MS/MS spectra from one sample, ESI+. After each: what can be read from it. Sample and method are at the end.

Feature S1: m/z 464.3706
97.065 = 295 [C6H9O+] / 100.112 = 1000 / 123.080 = 350 [C8H11O+] / 149.022 = 652 [C8H5O3+] / 156.174 = 373 [C10H22N+] / 157.178 = 258 / 170.084 = 256 / 171.137 = 465 [C10H19O2+] / 259.064 = 243 / 390.145 = 239
Call: The ion is C28H50NO4+. Retention 40.6 min.

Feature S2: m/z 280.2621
95.085 = 151 [C7H11+] / 109.101 = 161 [C8H13+] / 114.091 = 87 [C6H12NO+] / 123.116 = 116 [C9H15+] / 149.132 = 89 [C11H17+] / 163.147 = 95 [C12H19+] / 165.163 = 114 [C12H21+] / 245.225 = 668 [C18H29+] / 263.236 = 900 [C18H31O+] / 280.262 = 1000 [precursor]
Call: The ion is C18H34NO+. Retention 18.0 min.

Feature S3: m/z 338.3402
95.085 = 514 [C7H11+] / 97.101 = 803 [C7H13+] / 109.101 = 483 [C8H13+] / 111.116 = 495 [C8H15+] / 114.091 = 491 [C6H12NO+] / 135.116 = 584 [C10H15+] / 149.132 = 523 [C11H17+] / 303.303 = 668 [C22H39+] / 321.314 = 524 [C22H41O+] / 338.340 = 1000 [precursor]
Call: [M+H]+ of FA 22:1 amide, C22H43NO. Retention 31.7 min.

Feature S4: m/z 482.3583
104.107 = 1000 [C5H14NO+] / 184.072 = 206 [C5H15NO4P+] / 421.207 = 53 / 482.358 = 434 [precursor]
Call: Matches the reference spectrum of LPC O-16:0: C24H52NO6P, ion [M+H]+. Could also be PC O-16:0. Retention 18.4 min.

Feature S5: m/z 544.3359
100.112 = 42 [C6H14N+] / 104.107 = 500 [C5H14NO+] / 146.981 = 961 [C2H5NaO4P+] / 184.072 = 1000 / 339.288 = 621 [C21H39O3+] / 485.261 = 493 [C23H43NaO7P+] / 526.327 = 56 [C26H50NNaO6P+] / 544.332 = 83 [precursor]
Call: The ion is C26H52NNaO7P+. Retention 16.3 min.

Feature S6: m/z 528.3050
91.054 = 93 [C7H7+] / 93.070 = 100 [C7H9+] / 104.107 = 284 [C5H14NO+] / 107.085 = 80 [C8H11+] / 119.085 = 99 [C9H11+] / 121.101 = 86 [C9H13+] / 184.072 = 475 [C5H15NO4P+] / 283.262 = 91 [C18H35O2+] / 356.293 = 165 [C24H38NO+] / 387.287 = 1000 [C25H39O3+]
Call: The ion is C27H47NO7P+. Retention 15.9 min.

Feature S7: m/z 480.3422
104.107 = 309 [C5H14NO+] / 124.999 = 28 [C2H6O4P+] / 181.025 = 77 [C5H10O5P+] / 184.072 = 102 [C5H15NO4P+] / 240.098 = 117 [C8H19NO5P+] / 273.027 = 19 / 339.288 = 60 [C21H39O3+] / 480.342 = 1000 [precursor]
Call: Likely formula C24H50NO6P ([M+H]+, ion C24H51NO6P+). Retention 18.4 min.

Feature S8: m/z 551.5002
95.085 = 150 [C7H11+] / 97.101 = 62 [C7H13+] / 109.101 = 117 [C8H13+] / 111.116 = 21 [C8H15+] / 123.116 = 79 [C9H15+] / 137.132 = 42 [C10H17+] / 151.147 = 16 [C11H19+] / 221.225 = 27 [C16H29+] / 239.236 = 177 [C16H31O+] / 551.500 = 1000 [precursor]
Call: The ion is C35H67O4+. Likely class: Glycerolipids. Retention 42.3 min.

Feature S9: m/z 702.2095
223.110 = 146 [C16H15O+] / 297.155 = 141 [C16H20F3N2+] / 355.136 = 405 / 371.113 = 652 / 429.204 = 618 / 445.137 = 844 / 666.122 = 124 / 667.190 = 1000 [C30H33F2N2O13+] / 684.392 = 148 / 685.367 = 144
Call: Formula C30H34F3N3O13 ([M+H]+), rings plus double bonds: 14. No structure assigned. Retention 31.9 min.

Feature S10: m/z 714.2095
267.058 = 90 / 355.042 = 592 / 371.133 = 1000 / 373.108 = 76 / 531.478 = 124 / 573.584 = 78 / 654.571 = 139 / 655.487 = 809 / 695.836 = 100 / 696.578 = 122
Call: No confident match or formula. Retention 45.2 min.

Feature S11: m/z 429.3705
149.044 = 70 / 163.111 = 202 [C11H15O+] / 165.090 = 1000 [C10H13O2+] / 177.090 = 77 [C11H13O2+] / 191.106 = 101 [C12H15O2+] / 205.121 = 128 [C13H17O2+] / 219.137 = 109 [C14H19O2+] / 341.017 = 148 / 359.027 = 229 / 429.371 = 748 [precursor]
Call: The ion is C29H49O2+. Retention 39.5 min.

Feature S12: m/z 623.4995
91.054 = 577 [C7H7+] / 93.070 = 476 [C7H9+] / 95.085 = 795 [C7H11+] / 105.070 = 442 [C8H9+] / 109.101 = 518 [C8H13+] / 117.069 = 448 [C9H9+] / 119.085 = 438 [C9H11+] / 131.085 = 580 [C10H11+] / 145.101 = 364 [C11H13+] / 623.501 = 1000 [precursor]
Call: The ion is C41H67O4+. Likely class: Glycerolipids. Retention 36.9 min.

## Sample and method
Organism or sample type: Mus musculus
Mass spectrometer: LTQ Orbitrap Velos Pro
Sample metadata: material: lung; method: lipidomics LC-MS/MS positive mode, LTQ Orbitrap Velos Pro; time: 1 days
Title: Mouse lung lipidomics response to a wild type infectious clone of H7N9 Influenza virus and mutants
Keywords: omics, lipidomics, H7N9
Accession: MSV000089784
